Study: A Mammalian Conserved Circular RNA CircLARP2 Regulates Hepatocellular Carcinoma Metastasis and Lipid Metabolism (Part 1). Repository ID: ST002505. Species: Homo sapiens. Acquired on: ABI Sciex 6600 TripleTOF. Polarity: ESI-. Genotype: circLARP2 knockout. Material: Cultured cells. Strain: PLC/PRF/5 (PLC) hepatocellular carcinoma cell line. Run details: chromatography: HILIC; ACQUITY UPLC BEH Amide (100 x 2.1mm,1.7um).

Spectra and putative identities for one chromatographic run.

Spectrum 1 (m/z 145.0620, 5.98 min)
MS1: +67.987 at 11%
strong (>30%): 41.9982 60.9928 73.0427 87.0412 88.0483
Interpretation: Ion formula C5H9N2O3-; adduct and structure open.
Ranked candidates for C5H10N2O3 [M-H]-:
- Glycyl-Alanine, CC(NC(=O)CN)C(=O)O (0.14)
- 2-acetamido-3-hydroxypropanamide, CC(=O)NC(CO)C(N)=O (0.04)
- other (0.82)
Assigned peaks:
- 41.9982 CNO- (C4H9NO2 lost)
- 60.9928 CHO3- (C4H8N2 lost)

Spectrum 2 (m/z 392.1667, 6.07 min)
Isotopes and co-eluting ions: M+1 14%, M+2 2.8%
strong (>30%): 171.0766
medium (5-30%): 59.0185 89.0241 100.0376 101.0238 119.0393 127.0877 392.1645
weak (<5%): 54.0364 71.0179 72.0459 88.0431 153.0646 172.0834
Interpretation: C15H26N3O9-; most likely C15H27N3O9 as [M-H]-. No structure assigned. Class: Organooxygen compounds.
Ranked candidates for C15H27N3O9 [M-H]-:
- CC(=O)NC1C(OC(C)C(N)C(=O)NC(C)C(=O)O)OC(CO)C(O)C1O (in silico) (0.09)
- CC(=O)NC1C(OC(C)C(NC(=O)C(C)N)C(=O)O)OC(CO)C(O)C1O (in silico) (0.05)
- other (0.86)
Assigned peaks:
- 89.0241 C3H5O3-
- 101.0238 C4H5O3-
- 127.0877 C6H11N2O-
- 171.0766 C7H11N2O3-
- 392.1645 C15H26N3O9- (precursor)

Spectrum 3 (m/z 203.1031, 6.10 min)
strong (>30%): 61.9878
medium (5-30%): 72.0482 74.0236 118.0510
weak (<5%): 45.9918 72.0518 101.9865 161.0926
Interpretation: Ion formula C8H15N2O4-; adduct and structure open. Class: Carboxylic acids and derivatives.
Assigned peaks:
- 74.0236 C2H4NO2- (C6H11NO2 lost)
- 118.0510 C4H8NO3- (C4H7NO lost)

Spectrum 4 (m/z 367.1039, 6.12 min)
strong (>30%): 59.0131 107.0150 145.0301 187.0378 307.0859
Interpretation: Ion formula C17H19O9-; adduct and structure open.
Assigned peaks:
- 59.0131 C2H3O2-
- 145.0301 C9H5O2-
- 187.0378 C11H7O3- (C6H12O6 lost)

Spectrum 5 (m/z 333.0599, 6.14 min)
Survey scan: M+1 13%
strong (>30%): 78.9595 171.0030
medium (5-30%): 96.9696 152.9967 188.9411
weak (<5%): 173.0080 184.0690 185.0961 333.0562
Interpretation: C9H18O11P-; most likely C9H19O11P as [M-H]-. No structure assigned.
Ranked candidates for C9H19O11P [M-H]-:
- Glycerylphosphoinositol, O=P(O)(OCC(O)CO)OC1C(O)C(O)C(O)C(O)C1O (0.10)
- O=P(O)(OCC(O)CO)OC1OC(CO)C(O)C(O)C1O (0.03)
- other (0.87)
Assigned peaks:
- 78.9595 O3P-
- 96.9696 H2O4P-
- 152.9967 C3H6O5P- (C6H12O6 lost)
- 333.0562 C9H18O11P- (precursor)

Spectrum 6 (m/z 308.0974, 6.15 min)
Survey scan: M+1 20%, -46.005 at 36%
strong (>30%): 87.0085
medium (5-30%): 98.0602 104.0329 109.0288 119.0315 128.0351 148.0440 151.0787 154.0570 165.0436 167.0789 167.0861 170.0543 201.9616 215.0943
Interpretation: Ion formula C11H18NO9-; adduct and structure open. Class: Organooxygen compounds.
Assigned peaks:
- 87.0085 C3H3O3-
- 98.0602 C5H8NO-
- 109.0288 C6H5O2- (C5H13NO7 lost)
- 128.0351 C5H6NO3- (C6H12O6 lost)
- 215.0943 C10H15O5- (CH3NO4 lost)

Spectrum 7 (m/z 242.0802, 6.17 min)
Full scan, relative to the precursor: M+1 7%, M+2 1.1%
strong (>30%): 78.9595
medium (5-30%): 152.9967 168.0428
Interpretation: Ion formula C7H17NO6P-; adduct and structure open.
Assigned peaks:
- 78.9595 O3P- (C7H17NO3 lost)
- 152.9967 C3H6O5P- (C4H11NO lost)
- 168.0428 C4H11NO4P- (C3H6O2 lost)

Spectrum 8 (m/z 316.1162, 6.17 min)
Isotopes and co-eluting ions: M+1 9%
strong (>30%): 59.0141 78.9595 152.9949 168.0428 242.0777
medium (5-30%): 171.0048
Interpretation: Glycero-3-phosphocholine, C[N+](C)(C)CCOP(=O)([O-])OCC(O)CO; C8H20NO6P, [M+CH3COO]-. No standard was run. Class: Glycerophospholipids.
Ranked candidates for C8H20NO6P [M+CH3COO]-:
- Glycero-3-phosphocholine, C[N+](C)(C)CCOP(=O)([O-])OCC(O)CO (0.99)
- other (0.01)
Assigned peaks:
- 59.0141 C2H3O2-
- 78.9595 O3P- metaphosphate
- 152.9949 C3H6O5P- glycerophosphate minus water
- 168.0428 C4H11NO4P- (C6H12O4 lost)
- 171.0048 C3H8O6P- (C7H15NO2 lost)
- 242.0777 C7H17NO6P- (C3H6O2 lost)

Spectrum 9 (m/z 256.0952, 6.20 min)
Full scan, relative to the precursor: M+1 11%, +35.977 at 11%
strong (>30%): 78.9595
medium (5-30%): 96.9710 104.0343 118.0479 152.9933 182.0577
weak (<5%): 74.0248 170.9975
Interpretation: Ion formula C8H19NO6P-; adduct and structure open. Class: Glycerophospholipids.
Assigned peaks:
- 74.0248 C2H4NO2- (C6H15O4P lost)
- 78.9595 O3P- (C8H19NO3 lost)
- 96.9710 H2O4P- (C8H17NO2 lost)
- 104.0343 C3H6NO3- (C5H13O3P lost)
- 182.0577 C5H13NO4P- (C3H6O2 lost)

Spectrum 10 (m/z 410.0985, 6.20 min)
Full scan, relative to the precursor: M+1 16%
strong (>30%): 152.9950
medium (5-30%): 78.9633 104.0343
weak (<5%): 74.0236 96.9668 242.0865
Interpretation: No confident match or formula.

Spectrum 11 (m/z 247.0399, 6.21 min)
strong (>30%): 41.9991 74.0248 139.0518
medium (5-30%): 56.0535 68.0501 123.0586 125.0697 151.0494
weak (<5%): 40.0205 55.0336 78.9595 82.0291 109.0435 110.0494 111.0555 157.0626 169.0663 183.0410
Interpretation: C8H11N2O5S-; most likely C8H12N2O5S as [M-H]-. No structure assigned.
Assigned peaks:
- 41.9991 CNO-
- 68.0501 C4H6N- (C4H5NO5S lost)
- 74.0248 C2H4NO2- (C6H7NO3S lost)
- 139.0518 C6H7N2O2- (C2H4O3S lost)
- 183.0410 C7H7N2O4- (CH4OS lost)

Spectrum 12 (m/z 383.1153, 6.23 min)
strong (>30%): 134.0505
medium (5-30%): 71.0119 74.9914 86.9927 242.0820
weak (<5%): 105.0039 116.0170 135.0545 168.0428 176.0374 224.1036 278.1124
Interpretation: Tentative: S-adenosylhomocysteine (C14H20N6O5S, [M-H]-), Nc1ncnc2c1ncn2C1OC(CSCCC(N)C(=O)O)C(O)C1O, or a close isomer. (Nucleosides, nucleotides, and analogues / 5-deoxyribonucleosides).
Assigned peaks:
- 74.9914 C2H3OS-
- 176.0374 C6H10NO3S-

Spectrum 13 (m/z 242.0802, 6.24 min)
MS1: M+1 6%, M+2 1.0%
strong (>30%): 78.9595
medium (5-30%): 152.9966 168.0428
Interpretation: Ion formula C7H17NO6P-; adduct and structure open. Class: Organic phosphoric acids and derivatives.
Assigned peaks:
- 78.9595 O3P- (C7H17NO3 lost)
- 152.9966 C3H6O5P- (C4H11NO lost)
- 168.0428 C4H11NO4P- (C3H6O2 lost)

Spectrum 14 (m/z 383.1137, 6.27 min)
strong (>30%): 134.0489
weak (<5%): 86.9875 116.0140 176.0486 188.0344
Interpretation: S-adenosylhomocysteine, Nc1ncnc2c1ncn2C1OC(CSCCC(N)C(=O)O)C(O)C1O; C14H20N6O5S, [M-H]-. No standard was run. Class: 5'-deoxyribonucleosides.
Ranked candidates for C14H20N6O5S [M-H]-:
- S-adenosylhomocysteine, Nc1ncnc2c1ncn2C1OC(CSCCC(N)C(=O)O)C(O)C1O (0.95)
- other (0.05)

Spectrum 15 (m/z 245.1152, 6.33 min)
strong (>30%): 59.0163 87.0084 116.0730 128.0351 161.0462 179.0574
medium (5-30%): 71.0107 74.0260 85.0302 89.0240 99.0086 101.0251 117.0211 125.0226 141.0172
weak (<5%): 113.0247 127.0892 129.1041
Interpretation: Ion formula C10H17N2O5-; adduct and structure open. Class: Carboxylic acids and derivatives.
Assigned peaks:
- 74.0260 C2H4NO2- (C8H13NO3 lost)
- 85.0302 C4H5O2- (C6H12N2O3 lost)
- 87.0084 C3H3O3- (C7H14N2O2 lost)
- 89.0240 C3H5O3- (C7H12N2O2 lost)
- 99.0086 C4H3O3- (C6H14N2O2 lost)
- 101.0251 C4H5O3- (C6H12N2O2 lost)
- 113.0247 C5H5O3- (C5H12N2O2 lost)
- 116.0730 C5H10NO2- (C5H7NO3 lost)
- 125.0226 C6H5O3- (C4H12N2O2 lost)
- 127.0892 C6H11N2O- (C4H6O4 lost)
- 128.0351 C5H6NO3- (C5H11NO2 lost)
- 129.1041 C6H13N2O- (C4H4O4 lost)
- 161.0462 C6H9O5- (C4H8N2 lost)

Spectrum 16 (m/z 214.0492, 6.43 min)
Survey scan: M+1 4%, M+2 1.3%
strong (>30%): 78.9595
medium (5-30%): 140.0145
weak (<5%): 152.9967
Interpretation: Ion formula C5H13NO6P-; adduct and structure open. Class: Glycerophospholipids.
Assigned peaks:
- 78.9595 O3P- (C5H13NO3 lost)

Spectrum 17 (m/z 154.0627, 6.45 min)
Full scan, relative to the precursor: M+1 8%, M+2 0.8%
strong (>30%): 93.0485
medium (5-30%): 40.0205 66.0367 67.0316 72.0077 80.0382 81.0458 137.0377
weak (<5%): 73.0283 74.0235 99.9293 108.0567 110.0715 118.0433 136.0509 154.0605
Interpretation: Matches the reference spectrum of histidine. Formula C6H9N3O2, ion [M-H]-, structure NC(Cc1cnc[nH]1)C(=O)O. Belongs to Organic acids and derivatives > Carboxylic acids and derivatives.
Assigned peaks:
- 67.0316 C3H3N2- (C3H5NO2 lost)
- 72.0077 C2H2NO2- (C4H6N2 lost)
- 74.0235 C2H4NO2- glycinate
- 81.0458 C4H5N2- (C2H3NO2 lost)
- 108.0567 C5H6N3- (CH2O2 lost)
- 110.0715 C5H8N3- (CO2 lost)
- 154.0605 C6H8N3O2- (precursor)

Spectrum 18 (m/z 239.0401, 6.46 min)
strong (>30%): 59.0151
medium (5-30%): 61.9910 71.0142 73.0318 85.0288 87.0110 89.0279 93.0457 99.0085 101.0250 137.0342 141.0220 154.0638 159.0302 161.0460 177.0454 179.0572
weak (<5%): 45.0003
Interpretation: Ion formula C7H11O9-; adduct and structure open. This ion alone may not settle the call.
Assigned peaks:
- 59.0151 C2H3O2- (C5H8O7 lost)
- 71.0142 C3H3O2- (C4H8O7 lost)
- 85.0288 C4H5O2- (C3H6O7 lost)
- 99.0085 C4H3O3- (C3H8O6 lost)
- 101.0250 C4H5O3- (C3H6O6 lost)
- 159.0302 C6H7O5- (CH4O4 lost)
- 161.0460 C6H9O5- (CH2O4 lost)

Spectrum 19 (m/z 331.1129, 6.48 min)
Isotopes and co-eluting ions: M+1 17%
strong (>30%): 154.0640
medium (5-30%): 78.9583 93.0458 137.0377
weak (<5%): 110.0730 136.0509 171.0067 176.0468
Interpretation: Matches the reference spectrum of histidine. Formula C6H9N3O2, ion [2M+Na-2H]-, structure NC(Cc1cnc[nH]1)C(=O)O. Class: Organic acids and derivatives / Carboxylic acids and derivatives.
Assigned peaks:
- 93.0458 C5H5N2-
- 136.0509 C6H6N3O- (C6H10N3NaO3 lost)
- 154.0640 C9H9NNa- (C3H7N5O4 lost)

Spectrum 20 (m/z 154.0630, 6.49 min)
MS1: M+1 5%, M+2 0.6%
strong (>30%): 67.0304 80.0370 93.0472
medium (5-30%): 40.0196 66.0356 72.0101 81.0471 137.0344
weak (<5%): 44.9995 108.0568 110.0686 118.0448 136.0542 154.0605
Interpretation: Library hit: histidine; C6H9N3O2; [M-H]-; NC(Cc1cnc[nH]1)C(=O)O. Co-elutes with 19, which gives this ion as a fragment: possibly formed in the source.
Assigned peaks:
- 66.0356 C4H4N- (C2H4N2O2 lost)
- 67.0304 C3H3N2- (C3H5NO2 lost)
- 72.0101 C2H2NO2- (C4H6N2 lost)
- 81.0471 C4H5N2- (C2H3NO2 lost)
- 93.0472 C5H5N2- (CH3NO2 lost)
- 108.0568 C5H6N3- (CH2O2 lost)
- 137.0344 C6H5N2O2- (NH3 lost)
- 154.0605 C6H8N3O2- (precursor)

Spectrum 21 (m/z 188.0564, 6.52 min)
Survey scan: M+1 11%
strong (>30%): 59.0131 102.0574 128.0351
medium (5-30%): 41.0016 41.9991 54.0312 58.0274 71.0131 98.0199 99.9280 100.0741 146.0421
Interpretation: Tentative: N-acetyl-dl-glutamic acid (C7H11NO5, [M-H]-), CC(=O)NC(CCC(=O)O)C(=O)O, or a close isomer. Class: Organic acids and derivatives > Carboxylic acids and derivatives.
Assigned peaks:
- 59.0131 C2H3O2- (C5H7NO3 lost)
- 102.0574 C4H8NO2- (C3H2O3 lost)
- 128.0351 C5H6NO3- (C2H4O2 lost)

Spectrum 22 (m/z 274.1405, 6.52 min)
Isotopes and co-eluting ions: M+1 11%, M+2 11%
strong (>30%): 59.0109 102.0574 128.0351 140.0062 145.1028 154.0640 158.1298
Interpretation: C11H20N3O5-; most likely C11H21N3O5 as [M-H]-. No structure assigned.
Ranked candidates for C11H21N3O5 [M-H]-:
- lysylglutamic acid, NCCCCC(N)C(=O)NC(CCC(=O)O)C(=O)O (0.12)
- other (0.88)
Assigned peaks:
- 102.0574 C4H8NO2- (C7H12N2O3 lost)
- 128.0351 C5H6NO3- (C6H14N2O2 lost)
- 158.1298 C7H16N3O- (C4H4O4 lost)

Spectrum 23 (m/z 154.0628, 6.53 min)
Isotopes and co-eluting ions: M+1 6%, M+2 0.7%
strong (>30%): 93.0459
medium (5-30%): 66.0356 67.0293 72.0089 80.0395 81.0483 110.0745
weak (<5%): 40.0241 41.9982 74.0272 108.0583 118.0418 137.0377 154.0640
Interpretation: C6H9N3O2, seen as [M-H]-. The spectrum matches histidine, NC(Cc1cnc[nH]1)C(=O)O (MSI level 2). Compound class: Carboxylic acids and derivatives. Co-elutes with 19, which gives this ion as a fragment: possibly formed in the source.
Assigned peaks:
- 66.0356 C4H4N- (C2H4N2O2 lost)
- 67.0293 C3H3N2- (C3H5NO2 lost)
- 72.0089 C2H2NO2- (C4H6N2 lost)
- 93.0459 C5H5N2- (CH3NO2 lost)
- 108.0583 C5H6N3- (CH2O2 lost)
- 118.0418 C6H4N3- (2 H2O lost)

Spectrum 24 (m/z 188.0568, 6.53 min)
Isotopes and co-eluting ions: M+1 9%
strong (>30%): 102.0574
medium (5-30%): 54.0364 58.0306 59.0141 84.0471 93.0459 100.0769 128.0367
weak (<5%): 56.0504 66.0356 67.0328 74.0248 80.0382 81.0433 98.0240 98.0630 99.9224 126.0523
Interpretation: N-acetyl-dl-glutamic acid, C7H11NO5, [M-H]-, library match (level 2). SMILES N(C(C)=O)C(CCC(=O)O)C(=O)O.
Assigned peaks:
- 54.0364 C3H4N- (C4H6O5 lost)
- 58.0306 C2H4NO- (C5H6O4 lost)
- 59.0141 C2H3O2- acetate or sugar cross-ring ion
- 74.0248 C2H4NO2- glycinate
- 84.0471 C4H6NO- (C3H4O4 lost)
- 98.0240 C4H4NO2- (C3H6O3 lost)
- 100.0769 C5H10NO- (C2O4 lost)
- 102.0574 C4H8NO2- (C3H2O3 lost)
- 128.0367 C5H6NO3- (C2H4O2 lost)

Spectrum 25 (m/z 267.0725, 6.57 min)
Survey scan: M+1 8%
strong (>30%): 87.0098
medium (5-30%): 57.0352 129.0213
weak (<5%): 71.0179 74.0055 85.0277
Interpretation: Ion formula C9H15O9-; adduct and structure open.
Assigned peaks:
- 57.0352 C3H5O-
- 87.0098 C3H3O3- (C6H12O6 lost)

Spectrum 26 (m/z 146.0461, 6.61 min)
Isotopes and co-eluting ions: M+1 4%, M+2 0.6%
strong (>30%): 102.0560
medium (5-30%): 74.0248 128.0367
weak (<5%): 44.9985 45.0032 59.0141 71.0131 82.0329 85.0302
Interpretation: Putatively glutamic acid (C5H9NO4, [M-H]-): NC(CCC(=O)O)C(=O)O. (Organic acids and derivatives > Carboxylic acids and derivatives).
Assigned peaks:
- 44.9985 CHO2- (C4H7NO2 lost)
- 74.0248 C2H4NO2- glycinate
- 85.0302 C4H5O2- (CH3NO2 lost)
- 102.0560 C4H8NO2- (CO2 lost)
- 128.0367 C5H6NO3- (H2O lost)

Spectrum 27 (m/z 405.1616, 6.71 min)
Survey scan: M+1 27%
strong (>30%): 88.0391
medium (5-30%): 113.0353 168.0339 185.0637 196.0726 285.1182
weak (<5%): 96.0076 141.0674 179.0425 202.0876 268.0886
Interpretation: C15H25N4O9-; most likely C15H26N4O9 as [M-H]-. No structure assigned.
Ranked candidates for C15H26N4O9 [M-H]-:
- CC(=O)NC1C(NC(=O)CC(N)C(=O)NC(C)C(=O)O)OC(CO)C(O)C1O (in silico) (0.16)
- other (0.84)
Assigned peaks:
- 113.0353 C4H5N2O2-
- 196.0726 C8H10N3O3-

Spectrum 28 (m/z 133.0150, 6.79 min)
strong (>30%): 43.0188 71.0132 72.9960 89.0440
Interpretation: Ion formula C4H5O5-; adduct and structure open.
Assigned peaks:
- 43.0188 C2H3O- (C2H2O4 lost)
- 71.0132 C3H3O2- (CH2O3 lost)

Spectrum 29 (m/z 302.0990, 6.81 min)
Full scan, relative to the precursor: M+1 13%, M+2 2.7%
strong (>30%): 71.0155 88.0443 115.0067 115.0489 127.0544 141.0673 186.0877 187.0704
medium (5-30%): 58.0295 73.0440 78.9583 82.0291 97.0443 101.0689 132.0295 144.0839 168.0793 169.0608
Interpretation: C11H16N3O7-; most likely C11H17N3O7 as [M-H]-. No structure assigned. Class: Carboxylic acids and derivatives.
Ranked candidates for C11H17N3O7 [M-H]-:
- CC(=O)NC(CCC(N)=O)C(=O)NC(CC(=O)O)C(=O)O (in silico) (0.21)
- other (0.79)
Assigned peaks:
- 58.0295 C2H4NO-
- 71.0155 C3H3O2-
- 82.0291 C4H4NO-
- 127.0544 C10H7- (CH9N3O7 lost)
- 132.0295 C4H6NO4- (C7H10N2O3 lost)
- 141.0673 C6H9N2O2- (C5H7NO5 lost)
- 169.0608 C7H9N2O3- (C4H7NO4 lost)
- 186.0877 C7H12N3O3- (C4H4O4 lost)
- 187.0704 C7H11N2O4- (C4H5NO3 lost)
